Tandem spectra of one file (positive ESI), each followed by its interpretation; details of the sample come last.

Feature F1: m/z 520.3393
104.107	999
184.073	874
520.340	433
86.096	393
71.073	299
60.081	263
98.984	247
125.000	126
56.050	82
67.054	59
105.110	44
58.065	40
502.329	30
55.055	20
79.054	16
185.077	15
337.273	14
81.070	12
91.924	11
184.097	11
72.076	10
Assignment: Fragments are those of a lysophosphatidylcholine. Mass fits LPC 18:2, C26H50NO7P, as [M+H]+. RT 13.1 min.
Fragment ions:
  520.340 precursor
  184.073 C5H15NO4P+
  125.000 C2H6O4P+
  104.107 C5H14NO+
  98.984 H4O4P+
  86.096 C5H12N+
  67.054 C5H7+
  60.081 C3H10N+
  58.065 C3H8N+
  56.050 C3H6N+

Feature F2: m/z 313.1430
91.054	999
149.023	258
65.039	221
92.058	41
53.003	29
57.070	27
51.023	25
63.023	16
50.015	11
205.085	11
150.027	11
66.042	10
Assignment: Ion formula C19H21O4+; adduct and structure open. Class: Benzene and substituted derivatives. RT 13.0 min.
Fragment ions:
  149.023 C8H5O3+
  91.054 C7H7+
  65.039 C5H5+

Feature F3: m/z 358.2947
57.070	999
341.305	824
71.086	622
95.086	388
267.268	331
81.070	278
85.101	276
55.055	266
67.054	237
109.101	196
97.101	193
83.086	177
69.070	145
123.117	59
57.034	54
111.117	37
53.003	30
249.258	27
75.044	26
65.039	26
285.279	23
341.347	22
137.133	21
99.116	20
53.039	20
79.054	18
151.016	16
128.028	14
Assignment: Ion formula C20H40NO4+; adduct and structure open. RT 13.1 min.
Fragment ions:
  267.268 C18H35O+ loss of C2H5NO3
  123.117 C9H15+
  109.101 C8H13+
  97.101 C7H13+
  95.086 C7H11+
  85.101 C6H13+
  83.086 C6H11+
  81.070 C6H9+
  71.086 C5H11+
  69.070 C5H9+
  67.054 C5H7+
  57.070 C4H9+
  57.034 C3H5O+
  55.055 C4H7+

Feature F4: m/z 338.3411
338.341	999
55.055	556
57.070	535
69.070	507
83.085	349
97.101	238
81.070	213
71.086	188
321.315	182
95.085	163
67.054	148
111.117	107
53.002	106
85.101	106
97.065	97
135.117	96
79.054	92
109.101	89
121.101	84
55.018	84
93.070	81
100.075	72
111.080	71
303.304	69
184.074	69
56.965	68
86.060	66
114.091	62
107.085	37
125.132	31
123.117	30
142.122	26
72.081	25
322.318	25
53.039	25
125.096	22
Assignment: C22H43NO, [M+H]+: FA 22:1 amide or an isomer (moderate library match). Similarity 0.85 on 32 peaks. RT 12.9 min.
Fragment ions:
  338.341 precursor
  321.315 C22H41O+ loss of NH3
  303.304 C22H39+ loss of H2O + NH3
  142.122 C8H16NO+
  135.117 C10H15+
  125.132 C9H17+
  125.096 C8H13O+
  123.117 C9H15+
  121.101 C9H13+
  114.091 C6H12NO+
  111.117 C8H15+
  111.080 C7H11O+
  109.101 C8H13+
  107.085 C8H11+
  100.075 C5H10NO+
  97.101 C7H13+
  97.065 C6H9O+
  95.085 C7H11+
  93.070 C7H9+
  86.060 C4H8NO+
  85.101 C6H13+
  83.085 C6H11+
  81.070 C6H9+
  79.054 C6H7+
  71.086 C5H11+
  69.070 C5H9+
  67.054 C5H7+
  57.070 C4H9+
  55.055 C4H7+

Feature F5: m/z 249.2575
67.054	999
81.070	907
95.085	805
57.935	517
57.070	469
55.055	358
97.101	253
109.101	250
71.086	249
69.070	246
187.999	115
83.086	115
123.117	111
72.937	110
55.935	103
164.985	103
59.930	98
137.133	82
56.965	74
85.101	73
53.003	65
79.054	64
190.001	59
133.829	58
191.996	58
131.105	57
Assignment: Ion formula C18H33+; adduct and structure open. RT 13.0 min.
Fragment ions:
  137.133 C10H17+
  123.117 C9H15+
  109.101 C8H13+
  97.101 C7H13+
  95.085 C7H11+
  85.101 C6H13+
  83.086 C6H11+
  81.070 C6H9+
  79.054 C6H7+
  71.086 C5H11+
  69.070 C5H9+
  67.054 C5H7+
  57.070 C4H9+
  55.055 C4H7+

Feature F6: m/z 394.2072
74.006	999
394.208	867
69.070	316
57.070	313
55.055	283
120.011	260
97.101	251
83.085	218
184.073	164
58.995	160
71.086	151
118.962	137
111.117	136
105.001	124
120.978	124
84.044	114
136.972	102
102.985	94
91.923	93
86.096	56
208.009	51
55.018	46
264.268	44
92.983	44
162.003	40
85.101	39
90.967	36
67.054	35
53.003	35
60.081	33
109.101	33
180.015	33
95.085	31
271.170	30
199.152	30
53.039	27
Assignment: C18H36NO4S2+; most likely C18H35NO4S2 as [M+H]+. No structure assigned. RT 13.0 min.
Fragment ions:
  394.208 precursor
  208.009 C6H10NO3S2+
  184.073 C9H12O4+•
  136.972 C3H5O2S2+
  120.978 C3H5OS2+
  120.011 C3H6NO2S+
  118.962 C3H3OS2+
  111.117 C8H15+
  105.001 C3H5O2S+
  102.985 C3H3O2S+
  97.101 C7H13+
  92.983 C2H5S2+
  86.096 C5H12N+
  84.044 C4H6NO+
  83.085 C6H11+
  74.006 C2H4NS+
  71.086 C5H11+
  69.070 C5H9+
  58.995 C2H3S+
  57.070 C4H9+
  55.055 C4H7+
  55.018 C3H3O+
Candidates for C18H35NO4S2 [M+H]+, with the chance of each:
  CCCCCCCCCCCCOC(=O)CCSSCC(N)C(=O)O (in silico), p=21%
  something else, p=79%

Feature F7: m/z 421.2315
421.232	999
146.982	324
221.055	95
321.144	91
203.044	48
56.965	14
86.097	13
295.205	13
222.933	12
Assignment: C18H39NaO7P+; most likely C18H39O7P as [M+Na]+. No structure assigned. Class: Organic phosphoric acids and derivatives. RT 12.9 min.
Fragment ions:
  421.232 precursor
  321.144 C12H27NaO6P+
  221.055 C6H15NaO5P+
  203.044 C6H13NaO4P+
  146.982 C2H5NaO4P+
Candidates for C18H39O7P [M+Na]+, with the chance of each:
  Tri(butoxyethyl)phosphate, CCCCOCCOP(=O)(OCCOCCCC)OCCOCCCC, p=17%
  something else, p=83%

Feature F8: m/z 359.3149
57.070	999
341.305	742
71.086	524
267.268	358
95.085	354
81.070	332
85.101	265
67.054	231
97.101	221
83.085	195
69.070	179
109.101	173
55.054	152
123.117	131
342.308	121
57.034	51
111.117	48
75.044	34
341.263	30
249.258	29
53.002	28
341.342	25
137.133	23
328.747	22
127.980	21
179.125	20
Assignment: MG 18:0, C21H42O4, [M+H]+ (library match). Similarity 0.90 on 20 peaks. RT 13.0 min.
Fragment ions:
  341.305 C21H41O3+ loss of H2O
  267.268 C18H35O+ loss of C3H8O3
  249.258 C18H33+
  137.133 C10H17+
  123.117 C9H15+
  111.117 C8H15+
  109.101 C8H13+
  97.101 C7H13+
  95.085 C7H11+
  85.101 C6H13+
  83.085 C6H11+
  81.070 C6H9+
  75.044 C3H7O2+
  71.086 C5H11+
  69.070 C5H9+
  67.054 C5H7+
  57.070 C4H9+
  57.034 C3H5O+
  55.054 C4H7+

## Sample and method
Species: Homo sapiens
Mass spectrometer: Q Exactive
Sample: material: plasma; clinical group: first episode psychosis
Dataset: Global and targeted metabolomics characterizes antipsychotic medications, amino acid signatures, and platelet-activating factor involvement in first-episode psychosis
